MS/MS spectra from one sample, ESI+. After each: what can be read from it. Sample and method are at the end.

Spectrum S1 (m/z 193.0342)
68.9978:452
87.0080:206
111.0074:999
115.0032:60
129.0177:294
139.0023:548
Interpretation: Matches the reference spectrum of Citric acid. Formula C6H8O7, ion [M+H]+, structure O=C(O)CC(O)(CC(=O)O)C(=O)O. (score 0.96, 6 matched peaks). RT = 20 s.
Peaks:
- 68.9978 = C3HO2+
- 87.0080 = C3H3O3+
- 111.0074 = C5H3O3+
- 115.0032 = C4H3O4+
- 129.0177 = C5H5O4+

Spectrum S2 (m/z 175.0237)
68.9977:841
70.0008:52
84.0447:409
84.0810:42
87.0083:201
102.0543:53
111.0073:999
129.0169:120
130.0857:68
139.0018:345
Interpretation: Composition C6H7O6+; not identified further. Likely class: Carboxylic acids and derivatives. Confidence 1.00. RT = 21 s.
Peaks:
- 68.9977 = C3HO2+
- 87.0083 = C3H3O3+
- 111.0073 = C5H3O3+
Chance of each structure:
- Citric acid, O=C(O)CC(O)(CC(=O)O)C(=O)O as [M+H-H2O]+ (0.30)
- Aconitic acid, O=C(O)C=C(CC(=O)O)C(=O)O as [M+H]+ (0.11)
- 3,4-dihydroxyhexa-2,4-dienedioic acid, O=C(O)C=C(O)C(O)=CC(=O)O as [M+H]+ (0.05)
- other (0.54)

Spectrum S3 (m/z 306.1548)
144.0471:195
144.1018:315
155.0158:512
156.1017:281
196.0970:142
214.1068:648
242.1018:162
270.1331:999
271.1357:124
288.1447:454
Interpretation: Likely formula C13H23NO7 ([M+H]+, ion C13H24NO7+). Confidence 0.94. RT = 26 s.
Peaks:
- 144.1018 = C7H14NO2+
- 156.1017 = C8H14NO2+
- 196.0970 = C10H14NO3+
- 214.1068 = C10H16NO4+
- 242.1018 = C11H16NO5+
- 270.1331 = C13H20NO5+
- 288.1447 = C13H22NO6+
Chance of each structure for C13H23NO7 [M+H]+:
- CCOC(=O)C1CCCN1CC(=O)C(O)C(O)C(O)CO (in silico) (0.15)
- CCOC(=O)C1CCCN1CC1(O)OC(CO)C(O)C1O (in silico) (0.03)
- CCOC(=O)C1CCCN1CC1(O)OCC(O)C(O)C1O (in silico) (0.03)
- other (0.79)

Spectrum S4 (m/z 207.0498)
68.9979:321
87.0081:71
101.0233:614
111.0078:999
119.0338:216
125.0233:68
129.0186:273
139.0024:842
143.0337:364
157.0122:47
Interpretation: Likely formula C7H10O7 ([M+H]+, ion C7H11O7+). Confidence 1.00. RT = 28 s.
Peaks:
- 68.9979 = C3HO2+
- 87.0081 = C3H3O3+
- 101.0233 = C4H5O3+
- 111.0078 = C5H3O3+
- 119.0338 = C4H7O4+
- 125.0233 = C6H5O3+
- 129.0186 = C5H5O4+
- 143.0337 = C6H7O4+
- 157.0122 = C6H5O5+
Chance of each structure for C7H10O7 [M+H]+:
- 2-hydroxy-2-(2-methoxy-2-oxoethyl)butanedioic acid, COC(=O)CC(O)(CC(=O)O)C(=O)O (0.37)
- 3-Hydroxy-3-(methoxycarbonyl)pentanedioic acid, COC(=O)C(O)(CC(=O)O)CC(=O)O (0.06)
- other (0.57)

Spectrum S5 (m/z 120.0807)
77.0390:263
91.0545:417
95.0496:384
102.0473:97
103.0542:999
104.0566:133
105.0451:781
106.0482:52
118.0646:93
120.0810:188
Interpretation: Composition C8H10N+; not identified further. Confidence 1.00. RT = 30 s.
Peaks:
- 77.0390 = C6H5+
- 91.0545 = C7H7+
- 103.0542 = C8H7+
- 120.0810 = C8H10N+ (precursor)

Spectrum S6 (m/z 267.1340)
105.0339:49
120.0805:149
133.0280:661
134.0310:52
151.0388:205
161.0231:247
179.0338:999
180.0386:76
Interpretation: Likely formula C13H18N2O4 ([M+H]+, ion C13H19N2O4+). Confidence 0.95. RT = 31 s.
Peaks:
- 105.0339 = C7H5O+
- 120.0805 = C8H10N+
- 133.0280 = C8H5O2+
- 151.0388 = C8H7O3+
- 179.0338 = C9H7O4+
Chance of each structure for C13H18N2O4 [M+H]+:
- NCCCCNC(=O)C=Cc1cc(O)c(O)c(O)c1 (in silico) (0.11)
- other (0.89)

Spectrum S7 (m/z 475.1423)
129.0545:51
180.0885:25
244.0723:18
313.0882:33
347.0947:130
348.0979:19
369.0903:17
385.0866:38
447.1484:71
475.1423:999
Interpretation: Likely formula C18H28O13 ([M+Na]+, ion C18H28NaO13+). Likely class: Organooxygen compounds. Confidence 0.90. RT = 35 s.
Peaks:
- 129.0545 = C6H9O3+
- 244.0723 = C14H12O4+•
- 313.0882 = C12H18NaO8+
- 347.0947 = C12H20NaO10+
- 475.1423 = C18H28NaO13+ (precursor)
Chance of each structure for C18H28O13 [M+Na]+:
- CC1=C(OC2OC(CO)C(OC3OC(CO)C(O)C(O)C3O)C(O)C2O)C(=O)C(C)O1 (0.24)
- CC1=C(OC2OC(COC3OC(CO)C(O)C(O)C3O)C(O)C(O)C2O)C(=O)C(C)O1 (in silico) (0.14)
- other (0.62)

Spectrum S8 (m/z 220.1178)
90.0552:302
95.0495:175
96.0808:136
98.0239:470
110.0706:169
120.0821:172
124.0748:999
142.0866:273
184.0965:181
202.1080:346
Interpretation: Best structure, with high confidence: pantothenic acid, CC(C)(CO)C(O)C(=O)NCCC(=O)O (C9H17NO5, [M+H]+). Confidence 0.92. RT = 38 s.
Peaks:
- 90.0552 = C3H8NO2+
- 95.0495 = C6H7O+
- 96.0808 = C6H10N+
- 98.0239 = C4H4NO2+
- 124.0748 = C7H10NO+
- 142.0866 = C7H12NO2+
- 184.0965 = C9H14NO3+
- 202.1080 = C9H16NO4+
Chance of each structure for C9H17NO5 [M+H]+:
- pantothenic acid, CC(C)(CO)C(O)C(=O)NCCC(=O)O (0.92)
- other (0.08)

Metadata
Source given for the study: food metagenome
Mass spectrometer: maXis
Preparation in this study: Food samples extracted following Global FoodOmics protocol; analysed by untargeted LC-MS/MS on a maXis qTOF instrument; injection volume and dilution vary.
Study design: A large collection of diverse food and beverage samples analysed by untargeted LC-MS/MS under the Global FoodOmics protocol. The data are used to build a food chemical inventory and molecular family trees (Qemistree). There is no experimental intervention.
Material: Frederick (purple) passion fruit
Method: dilution 1x
Data set: GFOP - subsets - Qemistree
